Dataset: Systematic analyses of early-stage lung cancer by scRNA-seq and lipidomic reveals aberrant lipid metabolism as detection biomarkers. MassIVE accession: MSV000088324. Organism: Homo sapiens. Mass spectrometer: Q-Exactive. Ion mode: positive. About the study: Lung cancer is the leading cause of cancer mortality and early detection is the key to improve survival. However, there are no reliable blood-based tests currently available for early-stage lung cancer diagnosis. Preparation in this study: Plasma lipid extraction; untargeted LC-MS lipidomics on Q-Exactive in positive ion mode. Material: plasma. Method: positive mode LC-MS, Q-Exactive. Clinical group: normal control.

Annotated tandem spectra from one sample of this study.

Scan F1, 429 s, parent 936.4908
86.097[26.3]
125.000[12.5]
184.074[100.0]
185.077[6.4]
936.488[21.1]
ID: No confident match or formula.

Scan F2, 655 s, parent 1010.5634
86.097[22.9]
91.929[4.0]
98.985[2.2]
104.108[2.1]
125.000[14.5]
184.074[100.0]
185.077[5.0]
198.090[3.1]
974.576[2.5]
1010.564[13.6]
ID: Not annotated.

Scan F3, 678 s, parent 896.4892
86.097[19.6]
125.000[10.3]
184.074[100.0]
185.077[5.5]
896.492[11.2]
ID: No confident match or formula.

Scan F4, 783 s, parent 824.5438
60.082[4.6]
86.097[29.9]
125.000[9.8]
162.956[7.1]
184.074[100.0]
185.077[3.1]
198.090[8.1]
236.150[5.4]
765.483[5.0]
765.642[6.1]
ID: Ion formula C43H80NNaO10P+; adduct and structure open. This ion alone may not settle the call. Estimated probability 0.94.
Assigned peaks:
  236.150 = C10H22NO5+
  86.097 = C5H12N+
  60.082 = C3H10N+

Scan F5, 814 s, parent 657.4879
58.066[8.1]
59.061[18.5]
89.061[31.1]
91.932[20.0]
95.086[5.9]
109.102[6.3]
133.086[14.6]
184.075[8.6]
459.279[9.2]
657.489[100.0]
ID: Best ion formula, uncertain: C39H70KO5+.
Assigned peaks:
  657.489 = C39H70KO5+ (precursor)
  109.102 = C8H13+
  95.086 = C7H11+

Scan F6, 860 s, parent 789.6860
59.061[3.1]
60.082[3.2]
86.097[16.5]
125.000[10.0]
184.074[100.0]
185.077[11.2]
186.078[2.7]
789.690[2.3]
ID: [M+H]+ of SM 40:0;O2, C45H93N2O6P (rule-based lipid annotation).
Assigned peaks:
  789.690 = C45H94N2O6P+ (precursor)
  184.074 = C5H15NO4P+
  86.097 = C5H12N+

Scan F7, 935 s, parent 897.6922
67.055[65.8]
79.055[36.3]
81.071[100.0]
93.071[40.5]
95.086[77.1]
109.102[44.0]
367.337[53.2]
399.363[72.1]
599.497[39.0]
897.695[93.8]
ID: Best ion formula, uncertain: C57H94NaO6+.
Assigned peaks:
  897.695 = C57H94NaO6+ (precursor)
  109.102 = C8H13+
  95.086 = C7H11+
  93.071 = C7H9+
  81.071 = C6H9+
  79.055 = C6H7+
  67.055 = C5H7+

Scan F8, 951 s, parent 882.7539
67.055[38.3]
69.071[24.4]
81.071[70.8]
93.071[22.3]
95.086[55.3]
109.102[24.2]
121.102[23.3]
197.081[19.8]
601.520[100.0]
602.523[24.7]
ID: Lipid: TG 53:6 (C56H96O6, [M+NH4]+).
Assigned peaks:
  601.520 = C39H69O4+
  197.081 = C10H13O4+
  121.102 = C9H13+
  109.102 = C8H13+
  95.086 = C7H11+
  93.071 = C7H9+
  81.071 = C6H9+
  69.071 = C5H9+
  67.055 = C5H7+

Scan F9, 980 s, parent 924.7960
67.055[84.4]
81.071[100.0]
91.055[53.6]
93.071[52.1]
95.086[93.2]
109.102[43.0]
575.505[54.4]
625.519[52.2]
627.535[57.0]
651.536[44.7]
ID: Best ion formula, uncertain: C59H106NO6+.
Assigned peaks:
  651.536 = C43H71O4+
  627.535 = C41H71O4+
  625.519 = C41H69O4+
  575.505 = C37H67O4+
  109.102 = C8H13+
  95.086 = C7H11+
  93.071 = C7H9+
  91.055 = C7H7+
  81.071 = C6H9+
  67.055 = C5H7+

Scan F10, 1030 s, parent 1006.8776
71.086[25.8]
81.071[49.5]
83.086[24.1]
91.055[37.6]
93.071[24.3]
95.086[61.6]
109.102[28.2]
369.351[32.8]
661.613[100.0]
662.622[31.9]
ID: Ion formula C65H116NO6+; adduct and structure open. Class: Glycerolipids. Estimated probability 0.99.
Assigned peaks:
  662.622 = C46H80NO+
  661.613 = C43H81O4+
  369.351 = C27H45+
  109.102 = C8H13+
  95.086 = C7H11+
  93.071 = C7H9+
  91.055 = C7H7+
  83.086 = C6H11+
  81.071 = C6H9+
  71.086 = C5H11+

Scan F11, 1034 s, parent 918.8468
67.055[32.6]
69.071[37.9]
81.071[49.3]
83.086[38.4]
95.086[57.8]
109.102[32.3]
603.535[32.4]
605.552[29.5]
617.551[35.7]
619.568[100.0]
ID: Lipid: TG 55:2 (C58H108O6, [M+NH4]+).
Assigned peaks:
  619.568 = C40H75O4+
  617.551 = C40H73O4+
  605.552 = C39H73O4+
  603.535 = C39H71O4+
  109.102 = C8H13+
  95.086 = C7H11+
  83.086 = C6H11+
  81.071 = C6H9+
  69.071 = C5H9+
  67.055 = C5H7+

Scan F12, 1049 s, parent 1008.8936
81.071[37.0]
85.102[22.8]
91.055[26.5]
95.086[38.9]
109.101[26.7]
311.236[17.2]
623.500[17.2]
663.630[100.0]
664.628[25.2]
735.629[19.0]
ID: Ion formula C65H118NO6+; adduct and structure open. Estimated probability 0.98.
Assigned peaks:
  735.629 = C49H83O4+
  664.628 = C42H82NO4+
  663.630 = C43H83O4+
  109.101 = C8H13+
  95.086 = C7H11+
  91.055 = C7H7+
  85.102 = C6H13+
  81.071 = C6H9+

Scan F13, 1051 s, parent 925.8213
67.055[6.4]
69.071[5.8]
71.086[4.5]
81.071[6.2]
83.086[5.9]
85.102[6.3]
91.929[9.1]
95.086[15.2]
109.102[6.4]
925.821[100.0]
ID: Best ion formula, uncertain: C58H110NaO6+.
Assigned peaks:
  925.821 = C58H110NaO6+ (precursor)
  109.102 = C8H13+
  95.086 = C7H11+
  85.102 = C6H13+
  83.086 = C6H11+
  81.071 = C6H9+
  71.086 = C5H11+
  69.071 = C5H9+
  67.055 = C5H7+

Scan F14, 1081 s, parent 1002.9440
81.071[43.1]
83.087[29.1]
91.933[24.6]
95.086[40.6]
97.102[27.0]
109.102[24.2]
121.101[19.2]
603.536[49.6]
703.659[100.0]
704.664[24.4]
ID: Ion formula C64H124NO6+; adduct and structure open. Estimated probability 0.98.
Assigned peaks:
  703.659 = C46H87O4+
  603.536 = C39H71O4+
  121.101 = C9H13+
  109.102 = C8H13+
  97.102 = C7H13+
  95.086 = C7H11+
  83.087 = C6H11+
  81.071 = C6H9+

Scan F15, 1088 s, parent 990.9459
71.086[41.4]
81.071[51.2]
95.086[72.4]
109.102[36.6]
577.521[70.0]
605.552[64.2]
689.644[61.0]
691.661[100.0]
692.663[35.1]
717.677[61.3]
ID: Ion formula C63H124NO6+; adduct and structure open. Estimated probability 0.99.
Assigned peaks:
  717.677 = C47H89O4+
  691.661 = C45H87O4+
  689.644 = C45H85O4+
  605.552 = C39H73O4+
  577.521 = C37H69O4+
  109.102 = C8H13+
  95.086 = C7H11+
  81.071 = C6H9+
  71.086 = C5H11+
